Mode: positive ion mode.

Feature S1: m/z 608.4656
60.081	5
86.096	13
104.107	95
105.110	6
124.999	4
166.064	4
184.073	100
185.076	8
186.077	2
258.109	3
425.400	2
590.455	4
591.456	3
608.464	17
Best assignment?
[M+H]+ of LPC 24:0, C32H66NO7P (rule-based lipid annotation). tR 4.1 min.
Annotated peaks: 608.464 = C32H67NO7P+ precursor | 590.455 = C32H65NO6P+ (H2O lost) | 184.073 = C5H15NO4P+ | 166.064 = C12H8N+ | 124.999 = C2H6O4P+ | 104.107 = C5H14NO+ | 86.096 = C5H12N+ | 60.081 = C3H10N+

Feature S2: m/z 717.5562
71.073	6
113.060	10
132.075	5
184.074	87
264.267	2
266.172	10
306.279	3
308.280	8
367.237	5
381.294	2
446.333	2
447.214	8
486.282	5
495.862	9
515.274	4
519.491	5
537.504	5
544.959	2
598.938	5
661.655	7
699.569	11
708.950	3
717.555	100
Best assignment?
Unassigned. tR 4.1 min.

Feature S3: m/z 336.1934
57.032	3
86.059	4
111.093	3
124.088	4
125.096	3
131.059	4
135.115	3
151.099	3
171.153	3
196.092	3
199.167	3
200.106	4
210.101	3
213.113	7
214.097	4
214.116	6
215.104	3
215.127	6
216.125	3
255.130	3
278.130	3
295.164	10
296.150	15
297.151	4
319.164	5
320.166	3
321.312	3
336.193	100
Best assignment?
No annotation. tR 4.1 min.

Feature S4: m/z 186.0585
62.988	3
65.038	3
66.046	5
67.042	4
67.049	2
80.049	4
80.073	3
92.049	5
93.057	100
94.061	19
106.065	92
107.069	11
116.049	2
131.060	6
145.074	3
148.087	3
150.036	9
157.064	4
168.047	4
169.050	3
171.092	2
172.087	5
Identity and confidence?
C8H12NO2S+; most likely C8H11NO2S as [M+H]+. No structure assigned. Likely class: Pyridines and derivatives. Confidence 0.98. tR 4.2 min.
Annotated peaks: 150.036 = C8H8NS+ (2 H2O lost) | 106.065 = C7H8N+ (CH4O2S lost) | 93.057 = C6H7N+• | 92.049 = C6H6N+ (C2H6O2S lost)

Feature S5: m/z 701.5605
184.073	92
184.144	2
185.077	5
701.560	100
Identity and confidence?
Fragments are those of a sphingomyelin. Mass fits SM 34:2;O2, C39H77N2O6P, as [M+H]+. tR 4.3 min.
Annotated peaks: 701.560 = C39H78N2O6P+ precursor | 184.073 = C5H15NO4P+

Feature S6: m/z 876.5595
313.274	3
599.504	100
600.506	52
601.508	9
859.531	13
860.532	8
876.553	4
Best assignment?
Lipid: PI 36:4 (C45H79O13P, [M+NH4]+). tR 4.3 min.
Annotated peaks: 876.553 = C45H83NO13P+ precursor | 859.531 = C45H80O13P+ (NH3 lost) | 599.504 = C39H67O4+

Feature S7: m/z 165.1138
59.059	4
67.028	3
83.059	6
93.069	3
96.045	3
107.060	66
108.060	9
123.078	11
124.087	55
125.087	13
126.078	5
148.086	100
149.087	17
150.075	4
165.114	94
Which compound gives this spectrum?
Ion formula C8H13N4+; adduct and structure open. Confidence 1.00. tR 4.4 min.
Annotated peaks: 165.114 = C8H13N4+ precursor | 148.086 = C8H10N3+ (NH3 lost) | 124.087 = C6H10N3+ (C2H3N lost) | 123.078 = C6H9N3+• | 107.060 = C6H7N2+ (C2H6N2 lost)

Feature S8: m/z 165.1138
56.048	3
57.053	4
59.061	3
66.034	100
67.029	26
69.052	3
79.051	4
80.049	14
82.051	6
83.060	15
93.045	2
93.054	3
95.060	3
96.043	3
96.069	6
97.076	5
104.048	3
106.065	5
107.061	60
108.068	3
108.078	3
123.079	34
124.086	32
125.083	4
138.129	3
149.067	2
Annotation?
Ion formula C8H13N4+; adduct and structure open. Confidence 1.00. tR 4.4 min.
Annotated peaks: 124.086 = C6H10N3+ (C2H3N lost) | 123.079 = C6H9N3+• | 107.061 = C6H7N2+ (C2H6N2 lost) | 106.065 = C7H8N+ (CH5N3 lost) | 97.076 = C5H9N2+ (C3H4N2 lost) | 83.060 = C4H7N2+ (C4H6N2 lost) | 80.049 = C5H6N+ (C3H7N3 lost) | 67.029 = C3H3N2+ (C5H10N2 lost) | 66.034 = C4H4N+ (C4H9N3 lost)

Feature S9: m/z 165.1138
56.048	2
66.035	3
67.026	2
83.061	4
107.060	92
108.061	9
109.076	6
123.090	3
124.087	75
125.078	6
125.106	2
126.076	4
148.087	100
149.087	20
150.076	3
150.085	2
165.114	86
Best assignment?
Ion formula C8H13N4+; adduct and structure open. Confidence 1.00. tR 4.5 min.
Annotated peaks: 165.114 = C8H13N4+ precursor | 148.087 = C8H10N3+ (NH3 lost) | 124.087 = C6H10N3+ (C2H3N lost) | 109.076 = C6H9N2+ (C2H4N2 lost) | 107.060 = C6H7N2+ (C2H6N2 lost) | 83.061 = C4H7N2+ (C4H6N2 lost)

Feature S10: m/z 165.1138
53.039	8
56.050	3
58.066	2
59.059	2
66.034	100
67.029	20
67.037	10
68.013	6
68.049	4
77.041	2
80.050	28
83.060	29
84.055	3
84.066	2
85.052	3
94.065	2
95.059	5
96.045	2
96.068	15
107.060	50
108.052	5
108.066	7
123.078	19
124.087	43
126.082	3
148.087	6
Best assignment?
Ion formula C8H13N4+; adduct and structure open. Confidence 1.00. tR 4.5 min.
Annotated peaks: 148.087 = C8H10N3+ (NH3 lost) | 124.087 = C6H10N3+ (C2H3N lost) | 123.078 = C6H9N3+• | 107.060 = C6H7N2+ (C2H6N2 lost) | 95.059 = C5H7N2+ (C3H6N2 lost) | 83.060 = C4H7N2+ (C4H6N2 lost) | 80.050 = C5H6N+ (C3H7N3 lost) | 67.029 = C3H3N2+ (C5H10N2 lost) | 66.034 = C4H4N+ (C4H9N3 lost) | 53.039 = C4H5+ (C4H8N4 lost)

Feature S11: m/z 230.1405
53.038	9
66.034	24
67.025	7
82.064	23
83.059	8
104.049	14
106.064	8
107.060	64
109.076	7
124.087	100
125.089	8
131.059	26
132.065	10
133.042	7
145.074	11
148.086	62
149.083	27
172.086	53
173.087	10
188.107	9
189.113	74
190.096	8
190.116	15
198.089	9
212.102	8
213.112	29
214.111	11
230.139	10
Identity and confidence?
Ion formula C12H16N5+; adduct and structure open. Likely class: Diazines. Confidence 1.00. tR 4.5 min.
Annotated peaks: 230.139 = C12H16N5+ precursor | 189.113 = C10H13N4+ (C2H3N lost) | 172.086 = C10H10N3+ (C2H6N2 lost) | 148.086 = C8H10N3+ (C4H6N2 lost) | 131.059 = C8H7N2+ (C4H9N3 lost) | 124.087 = C6H10N3+ (C6H6N2 lost) | 109.076 = C6H9N2+ (C6H7N3 lost) | 107.060 = C6H7N2+ (C6H9N3 lost) | 104.049 = C7H6N+ (C5H10N4 lost) | 83.059 = C4H7N2+ (C8H9N3 lost) | 82.064 = C5H8N+ (C7H8N4 lost) | 66.034 = C4H4N+ (C8H12N4 lost) | 53.038 = C4H5+ (C8H11N5 lost)

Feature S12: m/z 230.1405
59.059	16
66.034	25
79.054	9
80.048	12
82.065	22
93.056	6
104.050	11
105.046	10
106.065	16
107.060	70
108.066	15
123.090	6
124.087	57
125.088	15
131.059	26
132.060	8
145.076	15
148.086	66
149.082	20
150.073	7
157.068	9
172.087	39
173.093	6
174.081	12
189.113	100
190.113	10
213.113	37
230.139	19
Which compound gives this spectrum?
Best ion formula, uncertain: C12H16N5+. Confidence 0.80. tR 4.6 min.
Annotated peaks: 230.139 = C12H16N5+ precursor | 213.113 = C12H13N4+ (NH3 lost) | 189.113 = C10H13N4+ (C2H3N lost) | 172.087 = C10H10N3+ (C2H6N2 lost) | 149.082 = C7H9N4+ (C5H7N lost) | 148.086 = C8H10N3+ (C4H6N2 lost) | 145.076 = C9H9N2+ (C3H7N3 lost) | 131.059 = C8H7N2+ (C4H9N3 lost) | 124.087 = C6H10N3+ (C6H6N2 lost) | 123.090 = C7H11N2+ (C5H5N3 lost) | 107.060 = C6H7N2+ (C6H9N3 lost) | 106.065 = C7H8N+ (C5H8N4 lost) | 104.050 = C7H6N+ (C5H10N4 lost) | 82.065 = C5H8N+ (C7H8N4 lost) | 80.048 = C5H6N+ (C7H10N4 lost) | 79.054 = C6H7+ (C6H9N5 lost) | 66.034 = C4H4N+ (C8H12N4 lost) | 59.059 = C2H7N2+ (C10H9N3 lost)

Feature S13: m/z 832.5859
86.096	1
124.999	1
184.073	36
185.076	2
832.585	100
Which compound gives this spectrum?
C48H83NO8P+; most likely C48H82NO8P as [M+H]+. No structure assigned. Likely class: Glycerophospholipids. Confidence 0.99. tR 4.8 min.
Annotated peaks: 832.585 = C48H83NO8P+ precursor | 184.073 = C5H15NO4P+

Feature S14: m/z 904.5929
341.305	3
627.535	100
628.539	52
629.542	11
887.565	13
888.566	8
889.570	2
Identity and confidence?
Lipid: PI 38:4 (C47H83O13P, [M+NH4]+). tR 4.9 min.
Annotated peaks: 887.565 = C47H84O13P+ (NH3 lost) | 627.535 = C41H71O4+

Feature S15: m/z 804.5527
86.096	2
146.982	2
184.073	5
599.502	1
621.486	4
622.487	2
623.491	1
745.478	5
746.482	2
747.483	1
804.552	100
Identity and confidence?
Ion formula C44H80NNaO8P+; adduct and structure open. Likely class: Glycerophospholipids. Confidence 0.98. tR 4.9 min.
Annotated peaks: 804.552 = C44H80NNaO8P+ precursor | 745.478 = C41H71NaO8P+ (C3H9N lost) | 146.982 = C2H5NaO4P+ | 86.096 = C5H12N+

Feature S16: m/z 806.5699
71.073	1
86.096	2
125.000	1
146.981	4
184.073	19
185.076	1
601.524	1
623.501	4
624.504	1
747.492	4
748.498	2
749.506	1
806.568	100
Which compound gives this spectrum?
C46H81NO8P+; most likely C46H80NO8P as [M+H]+. No structure assigned. Confidence 0.95. tR 5.1 min.
Annotated peaks: 806.568 = C46H81NO8P+ precursor | 747.492 = C43H72O8P+ (C3H9N lost) | 184.073 = C5H15NO4P+ | 86.096 = C5H12N+

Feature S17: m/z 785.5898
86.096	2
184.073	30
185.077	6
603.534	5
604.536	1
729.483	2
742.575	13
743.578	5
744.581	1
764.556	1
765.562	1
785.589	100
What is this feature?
Unassigned. tR 5.3 min.

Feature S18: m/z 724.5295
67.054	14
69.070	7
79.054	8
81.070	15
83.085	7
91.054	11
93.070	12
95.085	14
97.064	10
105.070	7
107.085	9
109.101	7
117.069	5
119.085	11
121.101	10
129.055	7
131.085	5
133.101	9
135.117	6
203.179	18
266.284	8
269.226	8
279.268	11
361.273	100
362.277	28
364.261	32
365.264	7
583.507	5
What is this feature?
Ion formula C41H75NO7P+; adduct and structure open. Likely class: Glycerophospholipids. Confidence 1.00. tR 5.4 min.
Annotated peaks: 583.507 = C39H67O3+ (C2H8NO4P lost) | 364.261 = C18H39NO4P+ | 361.273 = C23H37O3+ | 279.268 = C19H35O+ | 269.226 = C20H29+ | 266.284 = C18H36N+ | 203.179 = C15H23+ | 135.117 = C10H15+ | 133.101 = C10H13+ | 131.085 = C10H11+ | 129.055 = C6H9O3+ | 121.101 = C9H13+ | 119.085 = C9H11+ | 117.069 = C9H9+ | 109.101 = C8H13+ | 107.085 = C8H11+ | 105.070 = C8H9+ | 97.064 = C6H9O+ | 95.085 = C7H11+ | 93.070 = C7H9+ | 91.054 = C7H7+ | 83.085 = C6H11+ | 81.070 = C6H9+ | 79.054 = C6H7+ | 69.070 = C5H9+ | 67.054 = C5H7+

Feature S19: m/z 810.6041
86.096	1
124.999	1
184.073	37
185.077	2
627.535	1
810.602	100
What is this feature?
[M+H]+ of PC 38:4, C46H84NO8P (rule-based lipid annotation). tR 5.4 min.
Annotated peaks: 810.602 = C46H85NO8P+ precursor | 184.073 = C5H15NO4P+

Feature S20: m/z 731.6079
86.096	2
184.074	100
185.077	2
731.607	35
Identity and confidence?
Ion formula C41H84N2O6P+; adduct and structure open. Likely class: Sphingolipids. Confidence 1.00. tR 5.4 min.
Annotated peaks: 731.607 = C41H84N2O6P+ precursor | 184.074 = C5H15NO4P+

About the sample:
Method: lipidomics CSH positive MS/MS
Run type: pooled QC
Title: Metabolomics Workbench ST000354 - GNPS - Metabolite comparison of mouse gastric tissue and glands
Keywords: Metabolomics Workbench, ST000354
